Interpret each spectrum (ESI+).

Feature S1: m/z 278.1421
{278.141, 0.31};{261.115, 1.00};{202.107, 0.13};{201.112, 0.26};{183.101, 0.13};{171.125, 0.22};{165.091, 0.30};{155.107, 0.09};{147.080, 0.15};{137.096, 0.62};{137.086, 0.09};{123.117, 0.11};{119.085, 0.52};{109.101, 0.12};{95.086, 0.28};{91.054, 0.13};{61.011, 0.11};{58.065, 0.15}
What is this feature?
The ion is C12H24NO4S+. (p = 0.99). It comes off at 3.9 min.
Peaks: m/z 278.141 C12H24NO4S+ precursor; m/z 261.115 C12H21O4S+; m/z 202.107 C9H16NO4+; m/z 201.112 C10H17O4+; m/z 183.101 C10H15O3+; m/z 165.091 C10H13O2+; m/z 155.107 C9H15O2+; m/z 147.080 C10H11O+; m/z 137.096 C9H13O+; m/z 123.117 C9H15+; m/z 119.085 C9H11+; m/z 109.101 C8H13+; m/z 95.086 C7H11+; m/z 91.054 C7H7+; m/z 61.011 C2H5S+

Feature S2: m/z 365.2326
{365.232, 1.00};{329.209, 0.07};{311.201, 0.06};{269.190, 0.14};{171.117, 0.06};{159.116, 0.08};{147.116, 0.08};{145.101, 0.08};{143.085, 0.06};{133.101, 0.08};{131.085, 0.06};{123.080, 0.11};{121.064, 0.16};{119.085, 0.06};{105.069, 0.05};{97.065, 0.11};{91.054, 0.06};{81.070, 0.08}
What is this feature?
C21H33O5+; most likely C21H32O5 as [M+H]+. No structure assigned. Class: Steroids and steroid derivatives. (p = 0.94). It comes off at 4.0 min.
Candidates for C21H32O5 [M+H]+, with the chance of each: 20alpha-Dihydrocortisol, CC12CCC(=O)C=C1CCC1C2C(O)CC2(C)C1CCC2(O)C(O)CO (0.46); other (0.54)
Peaks: m/z 365.232 C21H33O5+ precursor; m/z 329.209 C21H29O3+; m/z 269.190 C19H25O+; m/z 171.117 C13H15+; m/z 159.116 C12H15+; m/z 147.116 C11H15+; m/z 145.101 C11H13+; m/z 143.085 C11H11+; m/z 133.101 C10H13+; m/z 131.085 C10H11+; m/z 123.080 C8H11O+; m/z 121.064 C8H9O+; m/z 119.085 C9H11+; m/z 105.069 C8H9+; m/z 97.065 C6H9O+; m/z 91.054 C7H7+; m/z 81.070 C6H9+

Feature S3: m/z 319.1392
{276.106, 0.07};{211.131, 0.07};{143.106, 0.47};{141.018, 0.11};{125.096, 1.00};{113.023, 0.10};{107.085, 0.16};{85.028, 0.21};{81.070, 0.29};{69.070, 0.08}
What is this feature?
The ion is C14H23O8+. (p = 0.99). It comes off at 4.0 min.
Peaks: m/z 211.131 C12H19O3+; m/z 143.106 C8H15O2+; m/z 141.018 C6H5O4+; m/z 125.096 C8H13O+; m/z 113.023 C5H5O3+; m/z 107.085 C8H11+; m/z 85.028 C4H5O2+; m/z 81.070 C6H9+; m/z 69.070 C5H9+

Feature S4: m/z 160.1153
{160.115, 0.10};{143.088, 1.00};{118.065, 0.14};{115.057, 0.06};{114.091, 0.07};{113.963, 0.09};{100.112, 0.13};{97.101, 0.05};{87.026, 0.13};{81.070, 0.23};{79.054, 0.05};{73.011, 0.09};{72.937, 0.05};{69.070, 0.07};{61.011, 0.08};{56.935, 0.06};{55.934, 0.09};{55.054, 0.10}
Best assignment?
C8H18NS+; most likely C8H17NS as [M+H]+. No structure assigned. (p = 0.95). It comes off at 4.3 min.
Candidates for C8H17NS [M+H]+, with the chance of each: 2-Pentylthiazolidine, CCCCCC1NCCS1 (0.21); other (0.79)
Peaks: m/z 160.115 C8H18NS+ precursor; m/z 143.088 C8H15S+; m/z 115.057 C6H11S+; m/z 100.112 C6H14N+; m/z 97.101 C7H13+; m/z 87.026 C4H7S+; m/z 81.070 C6H9+; m/z 79.054 C6H7+; m/z 73.011 C3H5S+; m/z 69.070 C5H9+; m/z 61.011 C2H5S+; m/z 55.054 C4H7+

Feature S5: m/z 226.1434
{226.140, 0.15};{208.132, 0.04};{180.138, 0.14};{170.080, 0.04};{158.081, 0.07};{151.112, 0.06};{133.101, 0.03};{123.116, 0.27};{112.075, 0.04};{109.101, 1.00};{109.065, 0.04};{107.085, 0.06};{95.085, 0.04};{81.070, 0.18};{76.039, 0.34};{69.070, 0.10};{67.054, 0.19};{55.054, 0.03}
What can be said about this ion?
The ion is C12H20NO3+. Class: Carboxylic acids and derivatives. (p = 1.00). It comes off at 4.3 min.
Peaks: m/z 180.138 C11H18NO+; m/z 170.080 C8H12NO3+; m/z 158.081 C7H12NO3+; m/z 151.112 C10H15O+; m/z 123.116 C9H15+; m/z 109.101 C8H13+; m/z 109.065 C7H9O+; m/z 107.085 C8H11+; m/z 95.085 C7H11+; m/z 81.070 C6H9+; m/z 76.039 C2H6NO2+; m/z 69.070 C5H9+; m/z 67.054 C5H7+

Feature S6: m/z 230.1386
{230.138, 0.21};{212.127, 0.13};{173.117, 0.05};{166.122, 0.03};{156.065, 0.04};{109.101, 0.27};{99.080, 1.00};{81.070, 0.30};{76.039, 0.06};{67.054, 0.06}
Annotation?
The ion is C11H20NO4+. Class: Carboxylic acids and derivatives. (p = 1.00). It comes off at 4.3 min.
Peaks: m/z 230.138 C11H20NO4+ precursor; m/z 212.127 C11H18NO3+; m/z 173.117 C9H17O3+; m/z 156.065 C7H10NO3+; m/z 109.101 C8H13+; m/z 99.080 C6H11O+; m/z 81.070 C6H9+; m/z 76.039 C2H6NO2+; m/z 67.054 C5H7+

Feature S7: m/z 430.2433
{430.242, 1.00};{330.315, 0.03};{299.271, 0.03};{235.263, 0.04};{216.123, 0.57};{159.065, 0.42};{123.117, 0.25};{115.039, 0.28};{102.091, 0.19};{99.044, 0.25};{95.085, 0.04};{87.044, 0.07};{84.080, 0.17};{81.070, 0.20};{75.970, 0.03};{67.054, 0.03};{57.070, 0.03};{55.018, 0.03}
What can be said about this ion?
The ion is C21H36NO8+. (p = 0.99). It comes off at 4.3 min.
Peaks: m/z 430.242 C21H36NO8+ precursor; m/z 216.123 C10H18NO4+; m/z 159.065 C7H11O4+; m/z 123.117 C9H15+; m/z 115.039 C5H7O3+; m/z 102.091 C5H12NO+; m/z 99.044 C5H7O2+; m/z 95.085 C7H11+; m/z 87.044 C4H7O2+; m/z 84.080 C5H10N+; m/z 81.070 C6H9+; m/z 67.054 C5H7+; m/z 57.070 C4H9+; m/z 55.018 C3H3O+

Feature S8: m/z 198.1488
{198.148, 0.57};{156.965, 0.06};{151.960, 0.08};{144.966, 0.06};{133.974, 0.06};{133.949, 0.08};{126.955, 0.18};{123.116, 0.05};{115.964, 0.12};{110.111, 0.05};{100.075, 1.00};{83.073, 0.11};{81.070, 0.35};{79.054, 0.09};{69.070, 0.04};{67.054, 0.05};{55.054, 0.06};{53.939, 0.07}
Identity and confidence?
The ion is C11H20NO2+. (p = 0.99). It comes off at 5.0 min.
Peaks: m/z 198.148 C11H20NO2+ precursor; m/z 123.116 C9H15+; m/z 100.075 C5H10NO+; m/z 81.070 C6H9+; m/z 79.054 C6H7+; m/z 69.070 C5H9+; m/z 67.054 C5H7+; m/z 55.054 C4H7+

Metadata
Organism: Mus musculus
Mass spectrometer: Q Exactive
Title: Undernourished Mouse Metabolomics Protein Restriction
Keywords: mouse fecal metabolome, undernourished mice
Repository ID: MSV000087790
